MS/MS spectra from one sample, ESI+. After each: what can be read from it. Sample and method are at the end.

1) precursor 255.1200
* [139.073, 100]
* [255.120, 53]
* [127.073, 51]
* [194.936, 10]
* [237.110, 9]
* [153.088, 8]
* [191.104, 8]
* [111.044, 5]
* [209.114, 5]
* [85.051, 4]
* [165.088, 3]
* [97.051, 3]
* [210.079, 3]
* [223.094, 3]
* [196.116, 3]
Tentative composition C9H15N6O3+. Confidence 0.51. Retention 2.9 min.
Fragment ions: 255.120 C9H15N6O3+ (precursor); 237.110 C9H13N6O2+ (H2O lost); 209.114 C8H13N6O+ (CH2O2 lost); 191.104 C8H11N6+ (CH2O2 + H2O lost)

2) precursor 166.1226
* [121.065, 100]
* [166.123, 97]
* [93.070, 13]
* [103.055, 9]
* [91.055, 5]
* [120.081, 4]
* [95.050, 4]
Composition C10H16NO+; not identified further. Confidence 1.00. Retention 2.9 min.
Fragment ions: 166.123 C10H16NO+ (precursor); 121.065 C8H9O+ (C2H7N lost); 120.081 C8H10N+ (C2H6O lost); 103.055 C8H7+ (C2H9NO lost); 93.070 C7H9+ (C3H7NO lost); 91.055 C7H7+ (C3H9NO lost)

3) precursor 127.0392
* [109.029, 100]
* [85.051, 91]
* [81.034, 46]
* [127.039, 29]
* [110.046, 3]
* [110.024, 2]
Composition C6H7O3+; not identified further. Likely class: Phenols. Confidence 1.00. Retention 3.0 min.
Fragment ions: 127.039 C6H7O3+ (precursor); 109.029 C6H5O2+ (H2O lost); 81.034 C5H5O+ (CH2O2 lost)

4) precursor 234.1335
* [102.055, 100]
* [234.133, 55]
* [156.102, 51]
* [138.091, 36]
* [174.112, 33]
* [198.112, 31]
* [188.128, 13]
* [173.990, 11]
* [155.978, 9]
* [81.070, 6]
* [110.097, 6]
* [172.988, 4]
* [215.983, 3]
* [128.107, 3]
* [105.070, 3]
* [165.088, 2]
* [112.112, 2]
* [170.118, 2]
Ion C10H20NO5+, likely [M+H]+ of C10H19NO5; structure open. Likely class: Carboxylic acids and derivatives. Confidence 0.99. Retention 3.1 min.
Fragment ions: 234.133 C10H20NO5+ (precursor); 198.112 C10H16NO3+ (2 H2O lost); 188.128 C9H18NO3+ (CH2O2 lost); 174.112 C8H16NO3+ (C2H4O2 lost); 156.102 C8H14NO2+ (C2H6O3 lost); 138.091 C8H12NO+ (C2H8O4 lost); 110.097 C7H12N+ (C3H8O5 lost); 102.055 C4H8NO2+ (C6H12O3 lost); 81.070 C6H9+ (C4H11NO5 lost)
Ranked candidates for C10H19NO5 [M+H]+: 0.13 CC(C)CC(NC(C(=O)O)C(C)O)C(=O)O; 0.87 other

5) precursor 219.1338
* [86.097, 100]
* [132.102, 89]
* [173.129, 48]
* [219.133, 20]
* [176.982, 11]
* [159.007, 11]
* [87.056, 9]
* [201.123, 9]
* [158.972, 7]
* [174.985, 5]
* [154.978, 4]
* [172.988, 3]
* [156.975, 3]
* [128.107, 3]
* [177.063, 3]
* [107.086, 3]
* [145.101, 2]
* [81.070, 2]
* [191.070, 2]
Ion C9H19N2O4+, likely [M+H]+ of C9H18N2O4; structure open. Likely class: Carboxylic acids and derivatives. Confidence 0.94. Retention 3.2 min.
Fragment ions: 219.133 C9H19N2O4+ (precursor); 201.123 C9H17N2O3+ (H2O lost); 173.129 C8H17N2O2+ (CH2O2 lost); 132.102 C6H14NO2+ (C3H5NO2 lost); 87.056 C3H7N2O+ (C6H12O3 lost); 86.097 C5H12N+ (C4H7NO4 lost)
Ranked candidates for C9H18N2O4 [M+H]+: 0.30 Serylleucine, CC(C)CC(NC(=O)C(N)CO)C(=O)O; 0.06 Ser-Ile, CCC(C)C(NC(=O)C(N)CO)C(=O)O; 0.64 other

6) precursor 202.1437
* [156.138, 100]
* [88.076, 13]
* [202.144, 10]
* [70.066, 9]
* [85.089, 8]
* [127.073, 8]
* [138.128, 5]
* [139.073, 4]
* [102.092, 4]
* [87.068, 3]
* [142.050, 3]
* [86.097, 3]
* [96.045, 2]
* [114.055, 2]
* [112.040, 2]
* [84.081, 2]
Ion C10H20NO3+, likely [M+H]+ of C10H19NO3; structure open. Likely class: Carboxylic acids and derivatives. Confidence 0.97. Retention 3.2 min.
Fragment ions: 202.144 C10H20NO3+ (precursor); 156.138 C9H18NO+ (CH2O2 lost); 138.128 C9H16N+ (CH2O2 + H2O lost); 88.076 C4H10NO+ (C6H10O2 lost); 70.066 C4H8N+ (C6H12O3 lost)
Ranked candidates for C10H19NO3 [M+H]+: 0.08 CC(=O)C(C)NC(CC(C)C)C(=O)O (in silico); 0.07 CCC(C)C(NC(C)C(C)=O)C(=O)O (in silico); 0.85 other

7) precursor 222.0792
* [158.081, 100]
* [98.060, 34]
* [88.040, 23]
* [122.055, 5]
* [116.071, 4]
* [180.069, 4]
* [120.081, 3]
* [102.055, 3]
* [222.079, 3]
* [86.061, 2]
Ion C8H16NO4S+, likely [M+H]+ of C8H15NO4S; structure open. Likely class: Carboxylic acids and derivatives. Confidence 0.99. Retention 3.3 min.
Fragment ions: 222.079 C8H16NO4S+ (precursor); 180.069 C6H14NO3S+ (C2H2O lost); 158.081 C7H12NO3+ (CH4OS lost); 116.071 C5H10NO2+ (C3H6O2S lost); 98.060 C5H8NO+ (C3H8O3S lost); 88.040 C3H6NO2+ (C5H10O2S lost)

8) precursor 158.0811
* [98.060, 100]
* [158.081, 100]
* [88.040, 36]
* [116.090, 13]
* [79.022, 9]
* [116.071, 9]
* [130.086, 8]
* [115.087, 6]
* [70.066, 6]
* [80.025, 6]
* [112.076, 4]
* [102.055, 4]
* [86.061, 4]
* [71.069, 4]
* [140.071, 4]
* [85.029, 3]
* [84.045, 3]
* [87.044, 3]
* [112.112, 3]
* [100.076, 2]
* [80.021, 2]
Composition C7H12NO3+; not identified further. Confidence 1.00. Retention 3.3 min.
Fragment ions: 158.081 C7H12NO3+ (precursor); 130.086 C6H12NO2+ (CO lost); 116.071 C5H10NO2+ (C2H2O lost); 112.076 C6H10NO+ (CH2O2 lost); 102.055 C4H8NO2+ (C3H4O lost); 98.060 C5H8NO+ (C2H4O2 lost); 88.040 C3H6NO2+ (C4H6O lost); 70.066 C4H8N+ (C3H4O3 lost)

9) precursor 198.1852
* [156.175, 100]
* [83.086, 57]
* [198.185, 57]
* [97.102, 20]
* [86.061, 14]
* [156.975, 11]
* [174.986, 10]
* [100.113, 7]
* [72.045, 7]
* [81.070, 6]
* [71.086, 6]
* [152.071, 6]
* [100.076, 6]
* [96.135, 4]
Ion C12H24NO+, likely [M+H]+ of C12H23NO; structure open. Confidence 0.86. Retention 3.3 min.
Fragment ions: 198.185 C12H24NO+ (precursor); 156.175 C10H22N+ (C2H2O lost); 100.113 C6H14N+ (C6H10O lost); 100.076 C5H10NO+ (C7H14 lost); 97.102 C7H13+ (C5H11NO lost); 86.061 C4H8NO+ (C8H16 lost); 83.086 C6H11+ (C6H13NO lost); 81.070 C6H9+ (C6H15NO lost); 72.045 C3H6NO+ (C9H18 lost); 71.086 C5H11+ (C7H13NO lost)

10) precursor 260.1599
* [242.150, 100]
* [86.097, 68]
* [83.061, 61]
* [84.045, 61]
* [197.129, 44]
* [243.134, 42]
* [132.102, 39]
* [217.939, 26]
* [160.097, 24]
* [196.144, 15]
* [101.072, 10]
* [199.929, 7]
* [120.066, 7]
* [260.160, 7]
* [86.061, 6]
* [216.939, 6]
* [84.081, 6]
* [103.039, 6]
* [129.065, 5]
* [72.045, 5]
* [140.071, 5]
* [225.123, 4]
Ion C11H22N3O4+, likely [M+H]+ of C11H21N3O4; structure open. Likely class: Carboxylic acids and derivatives. Confidence 0.95. Retention 3.5 min.
Fragment ions: 260.160 C11H22N3O4+ (precursor); 243.134 C11H19N2O4+ (NH3 lost); 242.150 C11H20N3O3+ (H2O lost); 225.123 C11H17N2O3+ (H2O + NH3 lost); 197.129 C10H17N2O2+ (CH5NO2 lost); 196.144 C10H18N3O+ (CH2O2 + H2O lost); 160.097 C7H14NO3+ (C4H8N2O lost); 140.071 C7H10NO2+ (C4H12N2O2 lost); 132.102 C6H14NO2+ (C5H8N2O2 lost); 129.065 C5H9N2O2+ (C6H13NO2 lost); 120.066 C4H10NO3+ (C7H12N2O lost); 103.039 C4H7O3+ (C7H15N3O lost); 101.072 C4H9N2O+ (C7H13NO3 lost); 86.097 C5H12N+ (C6H10N2O4 lost); 86.061 C4H8NO+ (C7H14N2O3 lost); 84.081 C5H10N+ (C6H12N2O4 lost); 84.045 C4H6NO+ (C7H16N2O3 lost); 83.061 C4H7N2+ (C7H15NO4 lost); 72.045 C3H6NO+ (C8H16N2O3 lost)
Ranked candidates for C11H21N3O4 [M+H]+: 0.10 Gln-Ile, CCC(C)C(NC(=O)C(N)CCC(N)=O)C(=O)O; 0.06 Gln-Leu, CC(C)CC(NC(=O)C(N)CCC(N)=O)C(=O)O; 0.84 other

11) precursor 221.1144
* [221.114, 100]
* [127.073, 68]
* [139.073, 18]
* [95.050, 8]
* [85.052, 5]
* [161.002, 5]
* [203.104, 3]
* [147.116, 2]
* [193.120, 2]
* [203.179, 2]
Ion C9H13N6O+, likely [M+H]+ of C9H12N6O; structure open. Likely class: Triazines. Confidence 0.96. Retention 3.6 min.
Fragment ions: 221.114 C9H13N6O+ (precursor); 203.104 C9H11N6+ (H2O lost)

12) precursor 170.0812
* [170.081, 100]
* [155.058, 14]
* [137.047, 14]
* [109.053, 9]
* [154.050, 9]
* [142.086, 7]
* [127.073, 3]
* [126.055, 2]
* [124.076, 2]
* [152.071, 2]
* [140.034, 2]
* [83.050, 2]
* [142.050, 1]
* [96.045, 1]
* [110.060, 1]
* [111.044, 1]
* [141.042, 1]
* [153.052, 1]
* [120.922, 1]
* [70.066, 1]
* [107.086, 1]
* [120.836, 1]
Ion C8H12NO3+, likely [M+H]+ of C8H11NO3; structure open. Confidence 0.89. Retention 3.6 min.
Fragment ions: 170.081 C8H12NO3+ (precursor); 155.058 C7H9NO3+•; 154.050 C7H8NO3+ (CH4 lost); 152.071 C8H10NO2+ (H2O lost); 142.086 C7H12NO2+ (CO lost); 142.050 C6H8NO3+ (C2H4 lost); 140.034 C6H6NO3+ (C2H6 lost); 137.047 C7H7NO2+•; 126.055 C6H8NO2+ (C2H4O lost); 124.076 C7H10NO+ (CH2O2 lost); 111.044 C6H7O2+ (C2H5NO lost); 110.060 C6H8NO+ (C2H4O2 lost); 109.053 C6H7NO+•; 96.045 C5H6NO+ (C3H6O2 lost); 83.050 C5H7O+ (C3H5NO2 lost); 70.066 C4H8N+ (C4H4O3 lost)

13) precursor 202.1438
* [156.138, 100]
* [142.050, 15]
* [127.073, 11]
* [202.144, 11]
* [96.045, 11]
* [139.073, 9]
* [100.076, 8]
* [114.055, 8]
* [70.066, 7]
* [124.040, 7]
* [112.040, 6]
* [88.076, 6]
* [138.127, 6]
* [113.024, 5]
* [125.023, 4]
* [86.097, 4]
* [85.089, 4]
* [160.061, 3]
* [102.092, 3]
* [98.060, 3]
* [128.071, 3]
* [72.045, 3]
Ion C10H20NO3+, likely [M+H]+ of C10H19NO3; structure open. Likely class: Carboxylic acids and derivatives. Confidence 0.92. Retention 3.6 min.
Fragment ions: 202.144 C10H20NO3+ (precursor); 156.138 C9H18NO+ (CH2O2 lost); 138.127 C9H16N+ (CH2O2 + H2O lost); 114.055 C5H8NO2+ (C5H12O lost); 100.076 C5H10NO+ (C5H10O2 lost); 96.045 C5H6NO+ (C5H14O2 lost); 88.076 C4H10NO+ (C6H10O2 lost); 70.066 C4H8N+ (C6H12O3 lost)
Ranked candidates for C10H19NO3 [M+H]+: 0.08 CC(=O)C(C)NC(CC(C)C)C(=O)O (in silico); 0.07 CCC(C)C(NC(C)C(C)=O)C(=O)O (in silico); 0.85 other

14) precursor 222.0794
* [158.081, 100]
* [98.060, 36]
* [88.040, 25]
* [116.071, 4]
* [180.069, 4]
Ion C8H16NO4S+, likely [M+H]+ of C8H15NO4S; structure open. Likely class: Carboxylic acids and derivatives. Confidence 0.99. Retention 3.6 min.
Fragment ions: 158.081 C7H12NO3+ (CH4OS lost); 116.071 C5H10NO2+ (C3H6O2S lost); 98.060 C5H8NO+ (C3H8O3S lost); 88.040 C3H6NO2+ (C5H10O2S lost)

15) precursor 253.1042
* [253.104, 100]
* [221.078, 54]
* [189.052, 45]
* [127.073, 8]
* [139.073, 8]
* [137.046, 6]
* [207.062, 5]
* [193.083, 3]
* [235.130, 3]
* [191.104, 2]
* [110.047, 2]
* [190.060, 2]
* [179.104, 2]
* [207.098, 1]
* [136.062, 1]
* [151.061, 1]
C9H13N6O3+ fits the precursor and fragments; [M+H]+ of C9H12N6O3. Structure not assigned. Retention 3.7 min.
Fragment ions: 253.104 C9H13N6O3+ (precursor); 221.078 C8H9N6O2+ (CH4O lost); 207.062 C7H7N6O2+ (C2H6O lost); 193.083 C7H9N6O+ (C2H4O2 lost); 191.104 C8H11N6+ (CH2O3 lost); 189.052 C7H5N6O+ (C2H8O2 lost); 137.046 C5H5N4O+ (C4H8N2O2 lost)

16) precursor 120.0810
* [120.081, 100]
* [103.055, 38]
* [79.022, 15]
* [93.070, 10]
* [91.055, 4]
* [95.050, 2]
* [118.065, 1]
Composition C8H10N+; not identified further. Confidence 1.00. Retention 3.7 min.
Fragment ions: 120.081 C8H10N+ (precursor); 103.055 C8H7+ (NH3 lost); 93.070 C7H9+ (HCN lost); 91.055 C7H7+ (CH3N lost)

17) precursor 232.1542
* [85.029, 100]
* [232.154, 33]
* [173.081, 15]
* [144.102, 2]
Composition C11H22NO4+; not identified further. Confidence 1.00. Retention 3.7 min.
Fragment ions: 232.154 C11H22NO4+ (precursor); 173.081 C8H13O4+ (C3H9N lost); 85.029 C4H5O2+ (C7H17NO2 lost)

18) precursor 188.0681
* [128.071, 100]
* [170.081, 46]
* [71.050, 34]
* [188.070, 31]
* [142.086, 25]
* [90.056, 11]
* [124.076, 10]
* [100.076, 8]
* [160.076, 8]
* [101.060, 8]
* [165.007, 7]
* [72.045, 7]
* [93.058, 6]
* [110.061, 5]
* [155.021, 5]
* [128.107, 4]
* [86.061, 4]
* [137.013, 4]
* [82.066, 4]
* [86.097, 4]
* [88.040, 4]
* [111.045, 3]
Composition C9H11NNaO2+; not identified further. Another ion of the same compound would help confirm this. Confidence 0.92. Retention 3.8 min.
Fragment ions: 188.070 C9H11NNaO2+ (precursor); 128.071 C6H10NO2+ (C3HNa lost); 124.076 C7H10NO+ (C2HNaO lost); 110.061 C6H8NO+ (C3H3NaO lost); 101.060 C5H9O2+ (C4H2NNa lost); 100.076 C5H10NO+ (C4HNaO lost); 90.056 C3H8NO2+ (C6H3Na lost); 72.045 C3H6NO+ (C6H5NaO lost); 71.050 C4H7O+ (C5H4NNaO lost)

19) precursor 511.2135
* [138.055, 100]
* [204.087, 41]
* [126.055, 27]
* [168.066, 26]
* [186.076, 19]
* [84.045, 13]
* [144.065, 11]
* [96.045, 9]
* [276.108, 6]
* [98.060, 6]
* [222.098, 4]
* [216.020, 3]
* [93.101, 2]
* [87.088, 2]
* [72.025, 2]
Composition C20H35N2O13+; not identified further. Likely class: Organooxygen compounds. Confidence 1.00. Retention 3.9 min.
Fragment ions: 276.108 C11H18NO7+; 204.087 C8H14NO5+; 186.076 C8H12NO4+; 168.066 C8H10NO3+; 144.065 C6H10NO3+; 138.055 C7H8NO2+; 126.055 C6H8NO2+; 98.060 C5H8NO+; 96.045 C5H6NO+; 84.045 C4H6NO+

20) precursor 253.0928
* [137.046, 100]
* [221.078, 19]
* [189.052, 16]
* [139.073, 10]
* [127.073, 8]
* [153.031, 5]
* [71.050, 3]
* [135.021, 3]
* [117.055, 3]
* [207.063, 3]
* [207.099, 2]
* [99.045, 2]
Ion C10H13N4O4+, likely [M+H]+ of C10H12N4O4; structure open. Confidence 0.99. Retention 4.0 min.
Fragment ions: 137.046 C5H5N4O+ (C5H8O3 lost)

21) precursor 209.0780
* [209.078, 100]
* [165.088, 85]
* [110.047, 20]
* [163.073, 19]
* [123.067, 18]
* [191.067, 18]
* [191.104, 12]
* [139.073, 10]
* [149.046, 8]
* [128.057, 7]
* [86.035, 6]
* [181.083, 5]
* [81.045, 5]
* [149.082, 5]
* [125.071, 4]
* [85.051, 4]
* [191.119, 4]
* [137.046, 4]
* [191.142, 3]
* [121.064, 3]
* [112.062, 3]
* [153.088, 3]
Tentative composition C7H9N6O2+. Confidence 0.65. Retention 4.1 min.
Fragment ions: 209.078 C7H9N6O2+ (precursor); 191.067 C7H7N6O+ (H2O lost); 165.088 C6H9N6+ (CO2 lost); 163.073 C6H7N6+ (CH2O2 lost); 149.046 C6H5N4O+ (CH4N2O lost); 137.046 C5H5N4O+ (C2H4N2O lost); 123.067 C5H7N4+ (C2H2N2O2 lost); 81.045 C4H5N2+ (C3H4N4O2 lost)

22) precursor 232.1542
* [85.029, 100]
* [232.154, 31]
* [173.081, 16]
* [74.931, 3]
Composition C11H22NO4+; not identified further. Confidence 1.00. Retention 4.1 min.
Fragment ions: 232.154 C11H22NO4+ (precursor); 173.081 C8H13O4+ (C3H9N lost); 85.029 C4H5O2+ (C7H17NO2 lost)

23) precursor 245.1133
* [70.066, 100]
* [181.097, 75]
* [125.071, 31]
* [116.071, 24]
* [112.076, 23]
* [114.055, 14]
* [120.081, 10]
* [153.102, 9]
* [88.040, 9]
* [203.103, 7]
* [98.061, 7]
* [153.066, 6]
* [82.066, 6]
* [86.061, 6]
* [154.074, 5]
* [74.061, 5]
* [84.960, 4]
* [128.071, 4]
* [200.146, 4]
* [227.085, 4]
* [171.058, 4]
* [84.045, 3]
Ion C10H17N2O5+, likely [M+H]+ of C10H16N2O5; structure open. Likely class: Carboxylic acids and derivatives. Confidence 0.94. Retention 4.2 min.
Fragment ions: 203.103 C8H15N2O4+ (C2H2O lost); 181.097 C9H13N2O2+ (CH2O2 + H2O lost); 153.102 C8H13N2O+ (C2H4O4 lost); 153.066 C7H9N2O2+ (C3H8O3 lost); 128.071 C6H10NO2+ (C4H7NO3 lost); 125.071 C6H9N2O+ (C4H8O4 lost); 120.081 C8H10N+ (C2H7NO5 lost); 116.071 C5H10NO2+ (C5H7NO3 lost); 114.055 C5H8NO2+ (C5H9NO3 lost); 112.076 C6H10NO+ (C4H7NO4 lost); 98.061 C5H8NO+ (C5H9NO4 lost); 88.040 C3H6NO2+ (C7H11NO3 lost); 86.061 C4H8NO+ (C6H9NO4 lost); 82.066 C5H8N+ (C5H9NO5 lost); 74.061 C3H8NO+ (C7H9NO4 lost); 70.066 C4H8N+ (C6H9NO5 lost)
Ranked candidates for C10H16N2O5 [M+H]+: 0.09 CC(=O)N1CCCC1C(=O)NC(CO)C(=O)O (in silico); 0.03 Prolylglutamic acid, O=C(O)CCC(NC(=O)C1CCCN1)C(=O)O; 0.88 other

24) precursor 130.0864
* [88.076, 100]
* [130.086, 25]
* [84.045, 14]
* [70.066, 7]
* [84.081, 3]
Ion C6H12NO2+, likely [M+H]+ of C6H11NO2; structure open. Confidence 0.72. Retention 4.2 min.
Fragment ions: 130.086 C6H12NO2+ (precursor); 88.076 C4H10NO+ (C2H2O lost); 84.045 C4H6NO+ (C2H6O lost); 70.066 C4H8N+ (C2H4O2 lost)

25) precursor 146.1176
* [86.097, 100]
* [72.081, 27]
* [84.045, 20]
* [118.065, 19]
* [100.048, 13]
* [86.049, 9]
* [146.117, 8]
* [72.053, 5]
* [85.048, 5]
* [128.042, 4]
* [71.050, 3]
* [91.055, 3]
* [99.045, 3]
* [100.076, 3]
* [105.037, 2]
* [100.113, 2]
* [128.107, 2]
Composition C7H16NO2+; not identified further. Likely class: Carboxylic acids and derivatives. Confidence 1.00. Retention 4.3 min.
Fragment ions: 146.117 C7H16NO2+ (precursor); 86.097 C5H12N+ (C2H4O2 lost); 84.045 C4H6NO+ (C3H10O lost); 72.081 C4H10N+ (C3H6O2 lost)

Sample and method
Listed for the study as a whole: Fungi, Bacteria, Eukaryota
Preparation in this study: Sediment extracts analysed by UHPLC coupled to Q Exactive Orbitrap mass spectrometer.
Material: ocean sediment
Method: UHPLC Q Exactive Orbitrap
Dataset: Ocean Sediments
Tags: Ocean sediments, marine metabolites
MassIVE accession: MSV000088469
